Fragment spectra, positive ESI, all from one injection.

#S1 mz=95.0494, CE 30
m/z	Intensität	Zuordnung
95.0494	999	C6H7O+ (precursor)
69.0878	35
53.0391	170	C4H5+ (C2H2O lost)
51.0233	36	C4H3+ (C2H4O lost)
What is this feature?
The ion is C6H7O+. Retention 764 s.
Ranked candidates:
hex-1-en-3-yn-1-one, CCC#CC=C=O as [M+H]+: 13%
1-ethynylcyclopropane-1-carbaldehyde, C#CC1(C=O)CC1 as [M+H]+: 7%
7-oxabicyclo[2.2.1]hept-2-yne, C1#CC2CCC1O2 as [M+H]+: 5%
2-(Methoxymethyl)furan, COCc1ccco1 as [M+H-H2O]+: 4%
something else: 71%

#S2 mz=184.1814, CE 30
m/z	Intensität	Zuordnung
184.1818	52	C10H22N3+ (precursor)
141.1391	21
139.1234	59	C8H15N2+ (C2H7N lost)
113.1076	999	C6H13N2+ (C4H9N lost)
96.0811	60	C6H10N+ (C4H12N2 lost)
72.0810	597	C4H10N+
Which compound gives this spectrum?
The ion is C10H22N3+. Retention 765 s.

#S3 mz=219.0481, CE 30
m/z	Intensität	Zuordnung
219.0483	999	C12H11O2S+ (precursor)
141.0009	989	C6H5O2S+ (C6H6 lost)
105.0451	220
95.0494	679	C6H7O+
82.9453	22
77.0393	30
53.0390	197	C4H5+
Identity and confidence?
C12H11O2S+; most likely C12H10O2S as [M+H]+. No structure assigned. Class: Benzene and substituted derivatives. Retention 764 s.
Ranked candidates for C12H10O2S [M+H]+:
Diphenylsulfone, O=S(=O)(c1ccccc1)c1ccccc1: 47%
something else: 53%

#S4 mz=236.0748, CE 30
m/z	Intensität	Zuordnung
236.0738	77	C12H14NO2S+ (precursor)
219.0481	999	C12H11O2S+ (NH3 lost)
141.0011	225	C6H5O2S+ (C6H9N lost)
95.0497	77	C6H7O+
What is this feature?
Best structure, with high confidence: Diphenylsulfone, O=S(=O)(c1ccccc1)c1ccccc1 (C12H10O2S, [M+NH4]+). Class: Benzene and substituted derivatives. Retention 765 s.
Ranked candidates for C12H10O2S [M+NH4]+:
Diphenylsulfone, O=S(=O)(c1ccccc1)c1ccccc1: 95%
something else: 5%

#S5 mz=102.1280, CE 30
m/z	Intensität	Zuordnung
102.1280	999	C6H16N+ (precursor)
74.0966	163	C4H12N+ (C2H4 lost)
74.0605	10
72.0809	22	C4H10N+ (C2H6 lost)
60.0812	112	C3H10N+ (C3H6 lost)
58.0655	61	C3H8N+ (C3H8 lost)
Best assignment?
The ion is C6H16N+. Class: Organonitrogen compounds. Retention 763 s.

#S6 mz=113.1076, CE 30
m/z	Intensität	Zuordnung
113.1076	496	C6H13N2+ (precursor)
96.0810	713	C6H10N+ (NH3 lost)
72.0809	50	C4H10N+ (C2H3N lost)
70.0654	999	C4H8N+ (C2H5N lost)
58.0655	109	C3H8N+ (C3H5N lost)
56.0498	59	C3H6N+ (C3H7N lost)
Which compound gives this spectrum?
The ion is C6H13N2+. Retention 766 s.

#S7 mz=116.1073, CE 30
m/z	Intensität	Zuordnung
116.1073	133	C6H14NO+ (precursor)
98.0969	195	C6H12N+ (H2O lost)
74.0965	161	C4H12N+ (C2H2O lost)
73.0843	24
72.0810	999	C4H10N+ (C2H4O lost)
70.0653	27
Best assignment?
The ion is C6H14NO+. Retention 765 s.

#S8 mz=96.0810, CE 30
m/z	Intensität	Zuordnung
96.0810	999	C6H10N+ (precursor)
81.0574	195
79.0546	40	C6H7+ (NH3 lost)
68.0497	42	C4H6N+ (C2H4 lost)
67.8904	40
Which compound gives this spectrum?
C6H10N+; most likely C6H9N as [M+H]+. No structure assigned. Retention 763 s.
Ranked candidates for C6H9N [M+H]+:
2,5-Dimethyl-1H-pyrrole, Cc1ccc(C)[nH]1: 47%
2,4-dimethyl-1H-pyrrole, Cc1c[nH]c(C)c1: 6%
2,3-dimethyl-1H-pyrrole, Cc1cc[nH]c1C: 5%
3,4-dimethyl-1H-pyrrole, Cc1c[nH]cc1C: 3%
something else: 39%

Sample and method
Organism or sample type: Homo sapiens
Acquired on: Thermo Q Exactive Plus Orbitrap
Sample: time: time point 6; method: HILIC, positive mode; material: jejunum lumen supernatant; factor: Time point 6
Dataset: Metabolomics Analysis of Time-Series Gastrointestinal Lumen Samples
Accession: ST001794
